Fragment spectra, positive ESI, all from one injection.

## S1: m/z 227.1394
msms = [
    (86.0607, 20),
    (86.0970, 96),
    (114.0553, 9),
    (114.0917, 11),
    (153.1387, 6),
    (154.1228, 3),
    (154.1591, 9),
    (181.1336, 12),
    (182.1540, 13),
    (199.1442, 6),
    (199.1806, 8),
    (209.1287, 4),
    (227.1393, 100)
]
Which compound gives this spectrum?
Composition C11H19N2O3+; not identified further. Class: Carboxylic acids and derivatives. (p = 1.00). It comes off at 353 s.
Peak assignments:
227.1393: C11H19N2O3+ (precursor)
199.1442: C10H19N2O2+
181.1336: C10H17N2O+
153.1387: C9H17N2+
114.0917: C6H12NO+
114.0553: C5H8NO2+
86.0970: C5H12N+
86.0607: C4H8NO+

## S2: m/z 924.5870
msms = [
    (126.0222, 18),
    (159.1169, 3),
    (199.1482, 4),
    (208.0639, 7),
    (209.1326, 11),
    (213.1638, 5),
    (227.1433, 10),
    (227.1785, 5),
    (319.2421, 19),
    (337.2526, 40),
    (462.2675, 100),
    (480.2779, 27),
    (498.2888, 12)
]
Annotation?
Not annotated. It comes off at 354 s.

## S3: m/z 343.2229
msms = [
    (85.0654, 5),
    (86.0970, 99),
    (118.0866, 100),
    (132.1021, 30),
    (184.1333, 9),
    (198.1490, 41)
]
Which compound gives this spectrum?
C17H31N2O5+; most likely C17H30N2O5 as [M+H]+. No structure assigned. Class: Carboxylic acids and derivatives. (p = 1.00). It comes off at 354 s.
Peak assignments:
198.1490: C11H20NO2+
184.1333: C10H18NO2+
132.1021: C6H14NO2+
118.0866: C5H12NO2+
86.0970: C5H12N+
85.0654: C5H9O+
Chance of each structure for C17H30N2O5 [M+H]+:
7% CC(C)CC(=O)C(=O)NC(CC(C)C)C(=O)NC(C(=O)O)C(C)C (in silico)
3% CCC(C)C(=O)C(=O)NC(CC(C)C)C(=O)NC(C(=O)O)C(C)C (in silico)
90% something else

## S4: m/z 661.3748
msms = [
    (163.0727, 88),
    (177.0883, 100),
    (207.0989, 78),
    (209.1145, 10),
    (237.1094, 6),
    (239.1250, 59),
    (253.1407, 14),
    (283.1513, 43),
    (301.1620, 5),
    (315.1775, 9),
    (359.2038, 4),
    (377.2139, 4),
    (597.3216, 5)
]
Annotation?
Not annotated. It comes off at 355 s.

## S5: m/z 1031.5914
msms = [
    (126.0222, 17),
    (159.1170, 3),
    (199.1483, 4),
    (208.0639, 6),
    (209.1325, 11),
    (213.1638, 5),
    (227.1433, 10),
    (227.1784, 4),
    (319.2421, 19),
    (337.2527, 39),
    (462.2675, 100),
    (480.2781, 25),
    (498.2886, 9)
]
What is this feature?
Composition C52H91N2O14S2+; not identified further. Class: Steroids and steroid derivatives. (p = 1.00). It comes off at 356 s.
Peak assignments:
498.2886: C26H44NO6S+
480.2781: C26H42NO5S+
462.2675: C26H40NO4S+
227.1433: C16H19O+
213.1638: C16H21+
208.0639: C7H14NO4S+
126.0222: C2H8NO3S+
Chance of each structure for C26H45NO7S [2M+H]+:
30% Taurocholic acid, CC(CCC(=O)NCCS(=O)(=O)O)C1CCC2C3C(O)CC4CC(O)CCC4(C)C3CC(O)C12C
70% something else

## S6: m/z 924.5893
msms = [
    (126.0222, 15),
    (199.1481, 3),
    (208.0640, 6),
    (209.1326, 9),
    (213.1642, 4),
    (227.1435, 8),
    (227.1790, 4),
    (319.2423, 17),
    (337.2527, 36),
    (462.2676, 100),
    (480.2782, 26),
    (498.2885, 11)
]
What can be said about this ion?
Unassigned. It comes off at 357 s.

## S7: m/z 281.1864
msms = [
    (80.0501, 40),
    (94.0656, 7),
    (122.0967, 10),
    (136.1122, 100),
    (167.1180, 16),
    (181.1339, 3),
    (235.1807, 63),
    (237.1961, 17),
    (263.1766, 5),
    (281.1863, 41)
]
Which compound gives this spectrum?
Composition C15H25N2O3+; not identified further. (p = 0.99). It comes off at 358 s.
Peak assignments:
281.1863: C15H25N2O3+ (precursor)
263.1766: C15H23N2O2+
237.1961: C14H25N2O+
235.1807: C14H23N2O+
167.1180: C9H15N2O+
136.1122: C9H14N+
122.0967: C8H12N+
94.0656: C6H8N+
80.0501: C5H6N+

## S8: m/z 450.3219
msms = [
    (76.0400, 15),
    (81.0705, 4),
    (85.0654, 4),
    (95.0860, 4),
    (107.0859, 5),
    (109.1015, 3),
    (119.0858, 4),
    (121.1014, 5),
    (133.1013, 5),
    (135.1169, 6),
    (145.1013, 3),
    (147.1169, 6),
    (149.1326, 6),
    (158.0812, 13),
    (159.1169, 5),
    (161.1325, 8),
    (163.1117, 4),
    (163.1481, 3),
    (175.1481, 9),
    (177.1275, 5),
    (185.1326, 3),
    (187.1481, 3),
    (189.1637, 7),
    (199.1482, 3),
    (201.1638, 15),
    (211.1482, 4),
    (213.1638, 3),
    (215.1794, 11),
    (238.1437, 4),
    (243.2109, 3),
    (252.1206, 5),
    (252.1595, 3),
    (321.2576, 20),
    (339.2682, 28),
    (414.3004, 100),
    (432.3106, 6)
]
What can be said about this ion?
Level 2: Glycoursodeoxycholic acid | C26H43NO5 | [M+H]+ | CC(CCC(=O)NCC(=O)O)C1CCC2C3C(O)CC4CC(O)CCC4(C)C3CCC12C Could also be glycodeoxycholic acid (CC(CCC(=O)NCC(=O)O)C1CCC2C3CCC4CC(O)CCC4(C)C3CC(O)C12C). Belongs to Lipids and lipid-like molecules > Steroids and steroid derivatives. It comes off at 359 s.
Peak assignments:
432.3106: C26H42NO4+
414.3004: C26H40NO3+
339.2682: C24H35O+
321.2576: C24H33+
252.1595: C14H22NO3+
243.2109: C18H27+
238.1437: C13H20NO3+
215.1794: C16H23+
213.1638: C16H21+
211.1482: C16H19+
201.1638: C15H21+
199.1482: C15H19+
189.1637: C14H21+
187.1481: C14H19+
185.1326: C14H17+
177.1275: C12H17O+
175.1481: C13H19+
163.1481: C12H19+
163.1117: C11H15O+
161.1325: C12H17+
159.1169: C12H15+
158.0812: C7H12NO3+
149.1326: C11H17+
147.1169: C11H15+
145.1013: C11H13+
135.1169: C10H15+
133.1013: C10H13+
121.1014: C9H13+
119.0858: C9H11+
109.1015: C8H13+
107.0859: C8H11+
95.0860: C7H11+
85.0654: C5H9O+
81.0705: C6H9+
76.0400: C2H6NO2+

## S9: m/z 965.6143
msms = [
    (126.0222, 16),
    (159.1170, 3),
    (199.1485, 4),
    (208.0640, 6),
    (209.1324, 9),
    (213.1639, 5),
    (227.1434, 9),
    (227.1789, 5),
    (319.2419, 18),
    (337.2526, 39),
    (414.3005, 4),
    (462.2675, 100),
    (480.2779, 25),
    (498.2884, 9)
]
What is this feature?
Unknown. It comes off at 359 s.

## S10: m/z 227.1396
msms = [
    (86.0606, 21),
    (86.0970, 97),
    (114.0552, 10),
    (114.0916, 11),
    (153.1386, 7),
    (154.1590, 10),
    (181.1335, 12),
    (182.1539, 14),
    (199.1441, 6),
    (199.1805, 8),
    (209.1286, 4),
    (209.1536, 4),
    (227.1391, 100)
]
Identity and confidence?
Composition C11H19N2O3+; not identified further. Class: Carboxylic acids and derivatives. (p = 1.00). It comes off at 359 s.
Peak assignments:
227.1391: C11H19N2O3+ (precursor)
199.1441: C10H19N2O2+
181.1335: C10H17N2O+
153.1386: C9H17N2+
114.0916: C6H12NO+
114.0552: C5H8NO2+
86.0970: C5H12N+
86.0606: C4H8NO+

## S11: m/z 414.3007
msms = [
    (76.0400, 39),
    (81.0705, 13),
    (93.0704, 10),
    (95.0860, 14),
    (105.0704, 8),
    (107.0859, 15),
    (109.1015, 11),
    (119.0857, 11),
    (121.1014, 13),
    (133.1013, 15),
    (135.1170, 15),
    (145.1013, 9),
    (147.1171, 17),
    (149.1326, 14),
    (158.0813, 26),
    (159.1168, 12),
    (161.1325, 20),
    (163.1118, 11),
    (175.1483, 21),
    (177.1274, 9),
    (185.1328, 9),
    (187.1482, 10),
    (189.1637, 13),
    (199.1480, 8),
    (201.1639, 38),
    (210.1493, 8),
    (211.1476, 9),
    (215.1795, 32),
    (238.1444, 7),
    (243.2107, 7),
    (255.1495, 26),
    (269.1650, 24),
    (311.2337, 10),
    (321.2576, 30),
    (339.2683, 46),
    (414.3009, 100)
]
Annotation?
Composition C26H40NO3+; not identified further. Class: Steroids and steroid derivatives. (p = 1.00). It comes off at 359 s.
Peak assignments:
414.3009: C26H40NO3+ (precursor)
339.2683: C24H35O+
321.2576: C24H33+
243.2107: C18H27+
238.1444: C13H20NO3+
215.1795: C16H23+
211.1476: C16H19+
210.1493: C12H20NO2+
201.1639: C15H21+
199.1480: C15H19+
189.1637: C14H21+
187.1482: C14H19+
185.1328: C14H17+
177.1274: C12H17O+
175.1483: C13H19+
163.1118: C11H15O+
161.1325: C12H17+
159.1168: C12H15+
158.0813: C7H12NO3+
149.1326: C11H17+
147.1171: C11H15+
145.1013: C11H13+
135.1170: C10H15+
133.1013: C10H13+
121.1014: C9H13+
119.0857: C9H11+
109.1015: C8H13+
107.0859: C8H11+
105.0704: C8H9+
95.0860: C7H11+
93.0704: C7H9+
81.0705: C6H9+
76.0400: C2H6NO2+

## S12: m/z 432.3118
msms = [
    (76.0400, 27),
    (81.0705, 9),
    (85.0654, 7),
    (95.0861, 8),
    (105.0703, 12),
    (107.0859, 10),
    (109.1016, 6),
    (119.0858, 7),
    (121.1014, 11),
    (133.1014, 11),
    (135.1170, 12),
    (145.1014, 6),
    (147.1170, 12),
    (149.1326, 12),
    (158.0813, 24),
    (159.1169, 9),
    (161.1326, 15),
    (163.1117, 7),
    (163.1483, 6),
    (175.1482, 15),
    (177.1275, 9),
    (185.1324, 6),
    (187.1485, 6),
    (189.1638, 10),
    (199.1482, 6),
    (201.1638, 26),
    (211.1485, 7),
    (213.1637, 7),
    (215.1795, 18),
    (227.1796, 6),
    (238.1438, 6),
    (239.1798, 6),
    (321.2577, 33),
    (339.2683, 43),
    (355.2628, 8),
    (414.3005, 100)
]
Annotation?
Composition C26H42NO4+; not identified further. Class: Steroids and steroid derivatives. (p = 1.00). It comes off at 360 s.
Peak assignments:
414.3005: C26H40NO3+
355.2628: C24H35O2+
339.2683: C24H35O+
321.2577: C24H33+
239.1798: C18H23+
238.1438: C13H20NO3+
227.1796: C17H23+
215.1795: C16H23+
213.1637: C16H21+
211.1485: C16H19+
201.1638: C15H21+
199.1482: C15H19+
189.1638: C14H21+
187.1485: C14H19+
185.1324: C14H17+
177.1275: C12H17O+
175.1482: C13H19+
163.1483: C12H19+
163.1117: C11H15O+
161.1326: C12H17+
159.1169: C12H15+
158.0813: C7H12NO3+
149.1326: C11H17+
147.1170: C11H15+
145.1014: C11H13+
135.1170: C10H15+
133.1014: C10H13+
121.1014: C9H13+
119.0858: C9H11+
109.1016: C8H13+
107.0859: C8H11+
105.0703: C8H9+
95.0861: C7H11+
85.0654: C5H9O+
81.0705: C6H9+
76.0400: C2H6NO2+

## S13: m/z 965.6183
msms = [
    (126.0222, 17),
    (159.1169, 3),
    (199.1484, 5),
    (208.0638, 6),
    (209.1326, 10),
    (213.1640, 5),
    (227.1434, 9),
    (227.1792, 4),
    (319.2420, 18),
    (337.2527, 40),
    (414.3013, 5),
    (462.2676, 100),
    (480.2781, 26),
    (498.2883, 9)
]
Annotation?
Unknown. It comes off at 360 s.

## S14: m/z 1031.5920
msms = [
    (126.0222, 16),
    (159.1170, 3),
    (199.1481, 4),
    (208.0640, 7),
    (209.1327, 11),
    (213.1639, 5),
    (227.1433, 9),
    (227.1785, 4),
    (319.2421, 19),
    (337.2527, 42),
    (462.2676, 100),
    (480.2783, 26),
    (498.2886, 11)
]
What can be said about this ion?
Composition C52H91N2O14S2+; not identified further. Class: Steroids and steroid derivatives. (p = 1.00). It comes off at 362 s.
Peak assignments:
498.2886: C26H44NO6S+
480.2783: C26H42NO5S+
462.2676: C26H40NO4S+
227.1433: C16H19O+
213.1639: C16H21+
208.0640: C7H14NO4S+
126.0222: C2H8NO3S+
Chance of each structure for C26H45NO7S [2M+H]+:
30% Taurocholic acid, CC(CCC(=O)NCCS(=O)(=O)O)C1CCC2C3C(O)CC4CC(O)CCC4(C)C3CC(O)C12C
70% something else

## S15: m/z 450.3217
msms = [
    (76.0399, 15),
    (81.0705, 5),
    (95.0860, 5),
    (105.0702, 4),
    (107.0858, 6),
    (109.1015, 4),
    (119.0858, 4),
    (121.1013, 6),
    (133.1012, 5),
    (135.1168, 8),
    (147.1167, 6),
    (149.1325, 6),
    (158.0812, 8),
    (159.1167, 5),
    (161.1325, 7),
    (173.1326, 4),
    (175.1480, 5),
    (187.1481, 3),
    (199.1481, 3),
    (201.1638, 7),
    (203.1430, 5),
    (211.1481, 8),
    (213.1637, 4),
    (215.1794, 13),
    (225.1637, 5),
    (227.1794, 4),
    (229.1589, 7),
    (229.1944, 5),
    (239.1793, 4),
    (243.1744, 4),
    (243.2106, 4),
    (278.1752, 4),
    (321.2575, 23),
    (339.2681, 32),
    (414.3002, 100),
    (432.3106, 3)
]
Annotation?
[M+H]+ of C26H43NO5: Glycoursodeoxycholic acid, CC(CCC(=O)NCC(=O)O)C1CCC2C3C(O)CC4CC(O)CCC4(C)C3CCC12C, or an isomer much like it. Class: Steroids and steroid derivatives. (p = 0.98). It comes off at 364 s.
Peak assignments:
414.3002: C26H40NO3+
339.2681: C24H35O+
321.2575: C24H33+
229.1944: C17H25+
229.1589: C16H21O+
225.1637: C17H21+
215.1794: C16H23+
213.1637: C16H21+
211.1481: C16H19+
203.1430: C14H19O+
201.1638: C15H21+
175.1480: C13H19+
161.1325: C12H17+
159.1167: C12H15+
158.0812: C7H12NO3+
149.1325: C11H17+
147.1167: C11H15+
135.1168: C10H15+
133.1012: C10H13+
121.1013: C9H13+
119.0858: C9H11+
109.1015: C8H13+
107.0858: C8H11+
95.0860: C7H11+
81.0705: C6H9+
76.0399: C2H6NO2+
Chance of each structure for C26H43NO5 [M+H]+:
30% glycodeoxycholic acid, CC(CCC(=O)NCC(=O)O)C1CCC2C3CCC4CC(O)CCC4(C)C3CC(O)C12C
11% Glycoursodeoxycholic acid, CC(CCC(=O)NCC(=O)O)C1CCC2C3C(O)CC4CC(O)CCC4(C)C3CCC12C
59% something else

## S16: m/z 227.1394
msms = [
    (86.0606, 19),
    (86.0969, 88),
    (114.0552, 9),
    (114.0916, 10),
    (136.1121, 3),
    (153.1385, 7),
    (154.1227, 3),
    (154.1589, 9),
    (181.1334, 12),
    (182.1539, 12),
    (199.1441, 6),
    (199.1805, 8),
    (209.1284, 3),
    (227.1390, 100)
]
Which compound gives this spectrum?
Composition C11H19N2O3+; not identified further. Class: Carboxylic acids and derivatives. (p = 1.00). It comes off at 365 s.
Peak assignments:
227.1390: C11H19N2O3+ (precursor)
199.1441: C10H19N2O2+
181.1334: C10H17N2O+
153.1385: C9H17N2+
114.0916: C6H12NO+
114.0552: C5H8NO2+
86.0969: C5H12N+
86.0606: C4H8NO+

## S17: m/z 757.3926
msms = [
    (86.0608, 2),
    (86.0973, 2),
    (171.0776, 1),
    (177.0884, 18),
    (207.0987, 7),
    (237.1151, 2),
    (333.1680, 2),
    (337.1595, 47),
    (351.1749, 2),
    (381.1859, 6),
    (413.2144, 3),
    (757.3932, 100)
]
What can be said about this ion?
Unknown. It comes off at 366 s.

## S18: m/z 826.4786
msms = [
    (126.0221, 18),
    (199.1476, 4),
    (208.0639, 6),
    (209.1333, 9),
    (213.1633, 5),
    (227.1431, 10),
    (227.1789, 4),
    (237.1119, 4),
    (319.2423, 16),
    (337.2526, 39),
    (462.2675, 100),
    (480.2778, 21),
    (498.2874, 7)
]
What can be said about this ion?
Unassigned. It comes off at 367 s.

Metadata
Acquired on: Q Exactive
Sample metadata: extract: PPL SPE, acidified to pH 2; run type: medium control; medium: iron-supplemented medium
Title: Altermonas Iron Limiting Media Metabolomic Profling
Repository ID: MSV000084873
